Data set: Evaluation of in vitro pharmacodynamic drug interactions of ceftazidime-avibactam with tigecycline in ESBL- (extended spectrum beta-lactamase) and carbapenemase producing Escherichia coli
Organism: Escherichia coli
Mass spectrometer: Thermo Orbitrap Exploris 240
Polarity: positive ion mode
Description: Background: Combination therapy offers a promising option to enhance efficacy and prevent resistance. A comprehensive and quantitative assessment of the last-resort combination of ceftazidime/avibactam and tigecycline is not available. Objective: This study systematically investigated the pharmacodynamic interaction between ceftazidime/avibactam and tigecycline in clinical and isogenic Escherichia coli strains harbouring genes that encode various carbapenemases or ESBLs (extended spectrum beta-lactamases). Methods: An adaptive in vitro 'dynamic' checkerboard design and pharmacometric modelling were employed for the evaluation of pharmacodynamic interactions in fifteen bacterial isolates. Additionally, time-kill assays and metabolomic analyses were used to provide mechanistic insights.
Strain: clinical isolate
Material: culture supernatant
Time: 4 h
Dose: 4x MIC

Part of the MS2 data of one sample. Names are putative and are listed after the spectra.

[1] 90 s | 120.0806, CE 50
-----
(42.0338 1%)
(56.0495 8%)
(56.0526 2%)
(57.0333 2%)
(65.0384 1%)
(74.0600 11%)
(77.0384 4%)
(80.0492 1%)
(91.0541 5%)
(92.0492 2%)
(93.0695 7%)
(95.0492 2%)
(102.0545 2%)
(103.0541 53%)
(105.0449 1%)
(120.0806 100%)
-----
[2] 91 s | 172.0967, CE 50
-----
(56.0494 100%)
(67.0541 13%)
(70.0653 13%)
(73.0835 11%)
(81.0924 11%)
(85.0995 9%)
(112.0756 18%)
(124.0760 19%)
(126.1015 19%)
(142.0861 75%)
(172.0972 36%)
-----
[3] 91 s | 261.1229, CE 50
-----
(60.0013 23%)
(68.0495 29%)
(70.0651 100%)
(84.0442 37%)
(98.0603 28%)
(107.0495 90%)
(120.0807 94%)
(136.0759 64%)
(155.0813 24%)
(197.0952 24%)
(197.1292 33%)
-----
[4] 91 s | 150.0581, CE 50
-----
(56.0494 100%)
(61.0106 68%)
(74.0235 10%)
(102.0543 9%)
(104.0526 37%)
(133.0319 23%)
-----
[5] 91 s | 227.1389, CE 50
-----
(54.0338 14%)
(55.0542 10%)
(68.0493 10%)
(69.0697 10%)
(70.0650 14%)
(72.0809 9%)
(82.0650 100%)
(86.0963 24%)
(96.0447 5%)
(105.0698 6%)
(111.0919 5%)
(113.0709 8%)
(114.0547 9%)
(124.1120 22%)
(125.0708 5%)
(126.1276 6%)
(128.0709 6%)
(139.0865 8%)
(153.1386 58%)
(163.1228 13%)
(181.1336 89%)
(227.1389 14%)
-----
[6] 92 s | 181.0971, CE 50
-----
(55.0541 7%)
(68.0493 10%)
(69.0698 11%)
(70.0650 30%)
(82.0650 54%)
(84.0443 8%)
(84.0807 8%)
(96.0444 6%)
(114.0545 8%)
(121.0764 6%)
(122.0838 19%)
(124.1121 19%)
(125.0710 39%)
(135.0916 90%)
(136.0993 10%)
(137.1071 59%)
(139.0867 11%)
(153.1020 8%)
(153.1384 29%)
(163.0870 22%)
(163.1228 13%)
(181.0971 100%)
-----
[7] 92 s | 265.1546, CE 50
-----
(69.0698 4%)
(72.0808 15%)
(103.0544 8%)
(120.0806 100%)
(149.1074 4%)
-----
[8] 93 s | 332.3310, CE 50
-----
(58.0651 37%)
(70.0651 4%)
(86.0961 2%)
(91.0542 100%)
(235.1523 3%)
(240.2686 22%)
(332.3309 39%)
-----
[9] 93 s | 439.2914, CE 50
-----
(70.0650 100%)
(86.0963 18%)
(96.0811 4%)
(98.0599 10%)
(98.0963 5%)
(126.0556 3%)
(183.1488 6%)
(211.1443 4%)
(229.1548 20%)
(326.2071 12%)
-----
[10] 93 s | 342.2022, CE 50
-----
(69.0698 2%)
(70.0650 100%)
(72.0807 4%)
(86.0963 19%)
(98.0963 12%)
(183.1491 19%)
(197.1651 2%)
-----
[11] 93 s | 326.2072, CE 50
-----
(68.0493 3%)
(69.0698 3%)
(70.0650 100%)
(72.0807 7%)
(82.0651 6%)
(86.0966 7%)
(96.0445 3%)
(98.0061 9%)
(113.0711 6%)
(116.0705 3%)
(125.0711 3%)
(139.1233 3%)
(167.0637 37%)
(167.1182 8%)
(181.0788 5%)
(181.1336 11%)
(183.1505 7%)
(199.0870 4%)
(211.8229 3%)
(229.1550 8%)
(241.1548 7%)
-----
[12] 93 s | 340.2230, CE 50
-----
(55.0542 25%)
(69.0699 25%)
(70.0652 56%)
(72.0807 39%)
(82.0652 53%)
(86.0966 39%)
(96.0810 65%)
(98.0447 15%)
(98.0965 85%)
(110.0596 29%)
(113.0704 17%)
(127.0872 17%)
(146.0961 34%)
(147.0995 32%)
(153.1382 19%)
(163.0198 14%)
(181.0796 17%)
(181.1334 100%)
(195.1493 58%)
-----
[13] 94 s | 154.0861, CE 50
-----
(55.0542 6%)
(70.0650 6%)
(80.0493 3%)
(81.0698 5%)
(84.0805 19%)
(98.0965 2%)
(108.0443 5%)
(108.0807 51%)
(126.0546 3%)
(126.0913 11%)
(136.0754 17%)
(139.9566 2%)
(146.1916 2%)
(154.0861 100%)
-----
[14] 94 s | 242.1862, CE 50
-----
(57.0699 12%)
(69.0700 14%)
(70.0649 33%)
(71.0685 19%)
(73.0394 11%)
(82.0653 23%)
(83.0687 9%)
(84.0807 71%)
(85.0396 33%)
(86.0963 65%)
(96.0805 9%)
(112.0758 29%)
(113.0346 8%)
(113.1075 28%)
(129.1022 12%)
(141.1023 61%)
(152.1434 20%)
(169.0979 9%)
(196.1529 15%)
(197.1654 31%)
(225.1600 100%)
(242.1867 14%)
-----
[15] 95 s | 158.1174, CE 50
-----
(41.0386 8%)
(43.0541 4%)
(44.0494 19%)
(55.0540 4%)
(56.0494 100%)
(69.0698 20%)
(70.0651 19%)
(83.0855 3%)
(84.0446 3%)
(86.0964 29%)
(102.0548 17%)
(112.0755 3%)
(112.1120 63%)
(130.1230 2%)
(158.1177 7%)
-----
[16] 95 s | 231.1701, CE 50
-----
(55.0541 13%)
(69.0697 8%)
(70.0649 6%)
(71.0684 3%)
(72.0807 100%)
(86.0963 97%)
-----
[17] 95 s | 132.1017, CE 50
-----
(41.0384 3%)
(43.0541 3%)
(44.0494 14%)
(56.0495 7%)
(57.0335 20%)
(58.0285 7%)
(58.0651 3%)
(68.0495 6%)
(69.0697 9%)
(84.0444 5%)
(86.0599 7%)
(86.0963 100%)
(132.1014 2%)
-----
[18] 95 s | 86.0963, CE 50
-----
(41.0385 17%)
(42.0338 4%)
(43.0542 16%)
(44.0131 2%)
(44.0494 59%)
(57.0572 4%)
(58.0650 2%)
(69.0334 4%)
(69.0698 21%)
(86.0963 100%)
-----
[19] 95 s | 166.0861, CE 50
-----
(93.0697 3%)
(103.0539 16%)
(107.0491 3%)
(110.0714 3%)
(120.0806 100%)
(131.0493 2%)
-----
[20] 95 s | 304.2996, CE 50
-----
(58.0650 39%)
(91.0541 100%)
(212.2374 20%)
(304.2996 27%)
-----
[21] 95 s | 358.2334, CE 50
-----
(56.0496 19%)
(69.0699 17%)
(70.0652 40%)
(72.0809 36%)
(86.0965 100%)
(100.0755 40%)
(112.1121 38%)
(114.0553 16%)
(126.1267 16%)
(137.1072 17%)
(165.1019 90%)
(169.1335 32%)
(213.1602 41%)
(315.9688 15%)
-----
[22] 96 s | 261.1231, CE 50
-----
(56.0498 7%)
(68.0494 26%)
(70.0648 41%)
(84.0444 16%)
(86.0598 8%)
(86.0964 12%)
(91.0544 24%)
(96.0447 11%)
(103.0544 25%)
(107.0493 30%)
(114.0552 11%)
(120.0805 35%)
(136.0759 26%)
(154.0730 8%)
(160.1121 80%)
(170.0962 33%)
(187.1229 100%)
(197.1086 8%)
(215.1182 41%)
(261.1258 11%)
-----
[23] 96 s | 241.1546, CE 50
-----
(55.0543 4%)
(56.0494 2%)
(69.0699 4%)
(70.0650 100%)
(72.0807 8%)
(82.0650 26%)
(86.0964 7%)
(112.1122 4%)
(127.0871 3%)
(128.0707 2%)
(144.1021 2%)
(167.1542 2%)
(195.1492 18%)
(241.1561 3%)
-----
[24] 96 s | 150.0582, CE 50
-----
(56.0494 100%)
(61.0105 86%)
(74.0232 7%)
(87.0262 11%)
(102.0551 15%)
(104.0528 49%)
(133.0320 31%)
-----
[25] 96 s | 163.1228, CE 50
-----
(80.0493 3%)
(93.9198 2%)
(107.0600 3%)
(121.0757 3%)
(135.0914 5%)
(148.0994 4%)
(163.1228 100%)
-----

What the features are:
1 (120.0806): The ion is C8H10N+. (p = 1.00).
Peaks:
- 56.0495 C3H6N+ (C5H4 lost)
- 77.0384 C6H5+ (C2H5N lost)
- 91.0541 C7H7+ (CH3N lost)
- 93.0695 C7H9+ (HCN lost)
- 103.0541 C8H7+ (NH3 lost)
- 120.0806 C8H10N+ (precursor)
2 (172.0967): The ion is C8H14NO3+.
Peaks:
- 56.0494 C3H6N+
- 67.0541 C5H7+
- 70.0653 C4H8N+
- 112.0756 C6H10NO+ (C2H4O2 lost)
- 124.0760 C7H10NO+ (CH4O2 lost)
- 142.0861 C7H12NO2+ (CH2O lost)
- 172.0972 C8H14NO3+ (precursor)
3 (261.1229): C14H16N2O3, [M+H]+: cyclo(tyrosyl-prolyl) or an isomer (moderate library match). c1cc(CC2N=C(O)C3CCCN3C2=O)ccc1O.
Peaks:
- 70.0651 C4H8N+
- 84.0442 C4H6NO+
- 107.0495 C7H7O+
- 120.0807 C8H10N+
- 136.0759 C8H10NO+
- 155.0813 C7H11N2O2+
4 (150.0581): Methionine, C5H11NO2S, [M+H]+, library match (level 2). SMILES S(C)CCC(N)C(=O)O.
Peaks:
- 56.0494 C3H6N+ (C2H6O2S lost)
- 61.0106 C2H5S+ (C3H7NO2 lost)
- 102.0543 C4H8NO2+ (CH4S lost)
- 104.0526 C4H10NS+ (CH2O2 lost)
- 133.0319 C5H9O2S+ (NH3 lost)
5 (227.1389): C11H19N2O3+; most likely C11H18N2O3 as [M+H]+. No structure assigned.
Structure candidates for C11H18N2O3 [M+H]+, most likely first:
- CC(C)C(NC(=O)C1=NCCCC1)C(=O)O (in silico) (17%)
- none of these (83%)
Peaks:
- 54.0338 C3H4N+
- 55.0542 C4H7+
- 68.0493 C4H6N+
- 69.0697 C5H9+
- 70.0650 C4H8N+
- 72.0809 C4H10N+
- 82.0650 C5H8N+
- 86.0963 C5H12N+
- 96.0447 C5H6NO+
- 105.0698 C8H9+
- 111.0919 C6H11N2+
- 113.0709 C5H9N2O+
- 114.0547 C5H8NO2+
- 124.1120 C8H14N+
- 125.0708 C6H9N2O+
- 126.1276 C8H16N+
- 128.0709 C6H10NO2+ (C5H9NO lost)
- 139.0865 C7H11N2O+ (C4H8O2 lost)
- 153.1386 C9H17N2+ (C2H2O3 lost)
- 163.1228 C10H15N2+ (CH2O2 + H2O lost)
- 181.1336 C10H17N2O+ (CH2O2 lost)
- 227.1389 C11H19N2O3+ (precursor)
6 (181.0971): The ion is C9H13N2O2+.
Peaks:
- 55.0541 C4H7+
- 68.0493 C4H6N+
- 69.0698 C5H9+
- 70.0650 C4H8N+
- 82.0650 C5H8N+ (C4H5NO2 lost)
- 84.0443 C4H6NO+ (C5H7NO lost)
- 84.0807 C5H10N+ (C4H3NO2 lost)
- 96.0444 C5H6NO+ (C4H7NO lost)
- 114.0545 C5H8NO2+ (C4H5N lost)
- 121.0764 C7H9N2+ (C2H4O2 lost)
- 122.0838 C7H10N2+•
- 125.0710 C6H9N2O+ (C3H4O lost)
- 135.0916 C8H11N2+ (CH2O2 lost)
- 136.0993 C8H12N2+•
- 137.1071 C8H13N2+ (CO2 lost)
- 139.0867 C7H11N2O+ (C2H2O lost)
- 153.1020 C8H13N2O+ (CO lost)
- 163.0870 C9H11N2O+ (H2O lost)
- 181.0971 C9H13N2O2+ (precursor)
7 (265.1546): The ion is C14H21N2O3+. Class: Carboxylic acids and derivatives.
Peaks:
- 69.0698 C5H9+
- 72.0808 C4H10N+
- 103.0544 C8H7+
- 120.0806 C8H10N+
8 (332.3310): The ion is C23H42N+. Class: Benzene and substituted derivatives.
Peaks:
- 58.0651 C3H8N+
- 70.0651 C4H8N+
- 91.0542 C7H7+
- 240.2686 C16H34N+ (C7H8 lost)
- 332.3309 C23H42N+ (precursor)
9 (439.2914): C22H39N4O5+; most likely C22H38N4O5 as [M+H]+. No structure assigned.
Structure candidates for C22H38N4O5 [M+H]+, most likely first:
- CC(C)CC(N)C(=O)N1CCCC1C(=O)N1CCCC1C(=O)NC(CC(C)C)C(=O)O (4%)
- CCC(C)C(NC(=O)C1CCCN1C(=O)C1CCCN1C(=O)C(N)CC(C)C)C(=O)O (in silico) (4%)
- CCC(C)C(N)C(=O)N1CCCC1C(=O)N1CCCC1C(=O)NC(C(=O)O)C(C)CC (in silico) (3%)
- CCC(C)C(N)C(=O)N1CCCC1C(=O)N1CCCC1C(=O)NC(CC(C)C)C(=O)O (in silico) (3%)
- none of these (86%)
Peaks:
- 70.0650 C4H8N+
- 86.0963 C5H12N+
- 96.0811 C6H10N+
- 98.0599 C5H8NO+
- 98.0963 C6H12N+
- 183.1488 C10H19N2O+
- 229.1548 C11H21N2O3+
- 326.2071 C16H28N3O4+
10 (342.2022): C16H28N3O5+; most likely C16H27N3O5 as [M+H]+. No structure assigned.
Peaks:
- 70.0650 C4H8N+
- 86.0963 C5H12N+
- 98.0963 C6H12N+
- 183.1491 C10H19N2O+
11 (326.2072): C16H28N3O4+; most likely C16H27N3O4 as [M+H]+. No structure assigned. (p = 0.98).
Peaks:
- 70.0650 C4H8N+
- 72.0807 C4H10N+
- 82.0651 C5H8N+
- 86.0966 C5H12N+
- 113.0711 C5H9N2O+
- 167.1182 C9H15N2O+
- 181.1336 C10H17N2O+
- 229.1550 C11H21N2O3+ (C5H7NO lost)
- 241.1548 C12H21N2O3+ (C4H7NO lost)
12 (340.2230): C17H30N3O4+; most likely C17H29N3O4 as [M+H]+. No structure assigned.
Peaks:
- 55.0542 C4H7+
- 69.0699 C5H9+
- 70.0652 C4H8N+
- 72.0807 C4H10N+
- 82.0652 C5H8N+
- 86.0966 C5H12N+
- 96.0810 C6H10N+
- 98.0965 C6H12N+
- 110.0596 C6H8NO+
- 113.0704 C5H9N2O+
- 127.0872 C6H11N2O+
- 146.0961 C10H12N+
- 153.1382 C9H17N2+
- 181.1334 C10H17N2O+
- 195.1493 C11H19N2O+
13 (154.0861): The ion is C8H12NO2+.
Structure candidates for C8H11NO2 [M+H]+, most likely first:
- 3-pyrrolidin-1-yl-2H-furan-5-one, O=C1C=C(N2CCCC2)CO1 (13%)
- none of these (87%)
Peaks:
- 55.0542 C4H7+ (C4H5NO2 lost)
- 70.0650 C4H8N+ (C4H4O2 lost)
- 80.0493 C5H6N+ (C3H6O2 lost)
- 81.0698 C6H9+ (C2H3NO2 lost)
- 84.0805 C5H10N+ (C3H2O2 lost)
- 98.0965 C6H12N+ (C2O2 lost)
- 108.0443 C6H6NO+ (C2H6O lost)
- 108.0807 C7H10N+ (CH2O2 lost)
- 126.0546 C6H8NO2+ (C2H4 lost)
- 126.0913 C7H12NO+ (CO lost)
- 136.0754 C8H10NO+ (H2O lost)
- 154.0861 C8H12NO2+ (precursor)
14 (242.1862): C12H24N3O2+; most likely C12H23N3O2 as [M+H]+. No structure assigned. (p = 0.72).
Structure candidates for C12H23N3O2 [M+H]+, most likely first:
- 3-(4-aminobutyl)-6-(2-methylpropyl)piperazine-2,5-dione, CC(C)CC1NC(=O)C(CCCCN)NC1=O (34%)
- 3-(4-aminobutyl)-6-[(2S)-butan-2-yl]piperazine-2,5-dione, CCC(C)C1NC(=O)C(CCCCN)NC1=O (in silico) (12%)
- none of these (54%)
Peaks:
- 57.0699 C4H9+
- 69.0700 C5H9+
- 70.0649 C4H8N+
- 73.0394 C2H5N2O+
- 82.0653 C5H8N+
- 84.0807 C5H10N+
- 85.0396 C3H5N2O+
- 86.0963 C5H12N+
- 96.0805 C6H10N+
- 112.0758 C6H10NO+
- 113.0346 C4H5N2O2+
- 113.1075 C6H13N2+
- 129.1022 C6H13N2O+
- 141.1023 C7H13N2O+
- 152.1434 C10H18N+ (C2H6N2O2 lost)
- 169.0979 C8H13N2O2+ (C4H11N lost)
- 197.1654 C11H21N2O+ (CH3NO lost)
- 225.1600 C12H21N2O2+ (NH3 lost)
- 242.1867 C12H24N3O2+ (precursor)
15 (158.1174): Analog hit: 2-methyl-2-(piperidin-1-yl)propanoic acid | CC(C)(C(=O)O)N1CCCCC1 | [M+H]+ | delta -14.0157 | -CH2. Likely C8H15NO2, observed as [M+H]+. Probably one CH2 fewer (demethylated form or lower homolog); the site is not known. The scaffold is a hypothesis.
Peaks:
- 41.0386 C3H5+
- 44.0494 C2H6N+
- 55.0540 C4H7+
- 56.0494 C3H6N+
- 69.0698 C5H9+ (C3H7NO2 lost)
- 70.0651 C4H8N+ (C4H8O2 lost)
- 86.0964 C5H12N+ (C3H4O2 lost)
- 112.1120 C7H14N+ (CH2O2 lost)
- 158.1177 C8H16NO2+ (precursor)
16 (231.1701): Formula C11H22N2O3, ion [M+H]+. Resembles ValylIsoleucine (CCC(C)C(NC(=O)C(N)C(C)C)C(=O)O) but not peak for peak; possibly an isomer. Could also be Leucylvaline (CC(C)CC(N)C(=O)NC(C(=O)O)C(C)C).
Peaks:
- 55.0541 C4H7+
- 70.0649 C4H8N+
- 72.0807 C4H10N+
- 86.0963 C5H12N+
17 (132.1017): Level 3: C6H13NO2 | [M+H]+ | Leucine or isomer | CC(C)CC(N)C(=O)O Ambiguous: Norleucine (CCCCC(N)C(=O)O) fits too.
Peaks:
- 41.0384 C3H5+ (C3H9NO2 lost)
- 43.0541 C3H7+ (C3H7NO2 lost)
- 44.0494 C2H6N+ (C4H8O2 lost)
- 69.0697 C5H9+ (CH5NO2 lost)
- 86.0963 C5H12N+ (CH2O2 lost)
- 132.1014 C6H14NO2+ (precursor)
18 (86.0963): The ion is C5H12N+. May be an in-source fragment. (p = 1.00).
Peaks:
- 41.0385 C3H5+ (C2H7N lost)
- 42.0338 C2H4N+ (C3H8 lost)
- 43.0542 C3H7+ (C2H5N lost)
- 44.0494 C2H6N+ (C3H6 lost)
- 69.0698 C5H9+ (NH3 lost)
- 86.0963 C5H12N+ (precursor)
19 (166.0861): Phenylalanine, C9H11NO2, [M+H]+, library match (level 2). SMILES NC(Cc1ccccc1)C(=O)O.
Peaks:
- 93.0697 C7H9+ (C2H3NO2 lost)
- 103.0539 C8H7+ (CH5NO2 lost)
- 107.0491 C7H7O+ (C2H5NO lost)
- 120.0806 C8H10N+ (CH2O2 lost)
- 131.0493 C9H7O+ (H2O + NH3 lost)
20 (304.2996): Putatively Benzododecinium (C21H38N, [M]+): CCCCCCCCCCCC[N+](C)(C)Cc1ccccc1 Branching and double-bond position are not determined by this spectrum.
Peaks:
- 58.0650 C3H8N+
- 91.0541 C7H7+
- 212.2374 C14H30N+ (C7H8 lost)
- 304.2996 C21H38N+ (precursor)
21 (358.2334): C17H32N3O5+; most likely C17H31N3O5 as [M+H]+. No structure assigned.
Peaks:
- 56.0496 C3H6N+
- 69.0699 C5H9+
- 70.0652 C4H8N+
- 72.0809 C4H10N+
- 86.0965 C5H12N+
- 100.0755 C5H10NO+
- 112.1121 C7H14N+
- 114.0553 C5H8NO2+
- 126.1267 C8H16N+
- 137.1072 C8H13N2+
- 165.1019 C9H13N2O+
- 169.1335 C9H17N2O+
- 213.1602 C11H21N2O2+
22 (261.1231): The ion is C14H17N2O3+.
Structure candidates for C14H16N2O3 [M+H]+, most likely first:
- cyclo(-L-Phe-D-6-Hyp), O=C1C(Cc2ccccc2)N=C(O)C2(O)CCCN12 (14%)
- cyclo(Phe-4-Hyp), O=C1C(Cc2ccccc2)N=C(O)C2CC(O)CN12 (6%)
- 3S-hydroxylcyclo(S-Pro-S-Phe), O=C1NC(Cc2ccccc2)C(=O)N2C(O)CCC12 (6%)
- none of these (74%)
Peaks:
- 56.0498 C3H6N+
- 68.0494 C4H6N+
- 70.0648 C4H8N+
- 84.0444 C4H6NO+
- 86.0598 C4H8NO+
- 86.0964 C5H12N+
- 91.0544 C7H7+
- 96.0447 C5H6NO+
- 103.0544 C8H7+
- 107.0493 C7H7O+
- 114.0552 C5H8NO2+
- 120.0805 C8H10N+
- 136.0759 C8H10NO+
- 160.1121 C11H14N+
- 170.0962 C12H12N+ (C2H5NO3 lost)
- 187.1229 C12H15N2+ (C2H2O3 lost)
- 215.1182 C13H15N2O+ (CH2O2 lost)
- 261.1258 C14H17N2O3+ (precursor)
23 (241.1546): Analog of Pro-ile (CCC(C)C(NC(=O)C1CCCN1)C(=O)O); mass difference +12.0000, +C. Ion C12H21N2O3+, neutral C12H20N2O3. The formula is firmer than the structure.
Peaks:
- 55.0543 C4H7+
- 69.0699 C5H9+
- 70.0650 C4H8N+
- 72.0807 C4H10N+
- 82.0650 C5H8N+
- 86.0964 C5H12N+
- 128.0707 C6H10NO2+
- 144.1021 C7H14NO2+ (C5H7NO lost)
- 195.1492 C11H19N2O+ (CH2O2 lost)
- 241.1561 C12H21N2O3+ (precursor)
24 (150.0582): C5H11NO2S, seen as [M+H]+. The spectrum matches Methionine, CSCCC(N)C(=O)O (MSI level 2). Class: Organic acids and derivatives / Carboxylic acids and derivatives.
Peaks:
- 56.0494 C3H6N+ (C2H6O2S lost)
- 61.0105 C2H5S+ (C3H7NO2 lost)
- 74.0232 C2H4NO2+ (C3H8S lost)
- 87.0262 C4H7S+ (CH5NO2 lost)
- 102.0551 C4H8NO2+ (CH4S lost)
- 104.0528 C4H10NS+ (CH2O2 lost)
- 133.0320 C5H9O2S+ (NH3 lost)
25 (163.1228): The ion is C10H15N2+.
Peaks:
- 80.0493 C5H6N+ (C5H9N lost)
- 107.0600 C6H7N2+ (C4H8 lost)
- 121.0757 C7H9N2+ (C3H6 lost)
- 135.0914 C8H11N2+ (C2H4 lost)
- 148.0994 C9H12N2+•
- 163.1228 C10H15N2+ (precursor)
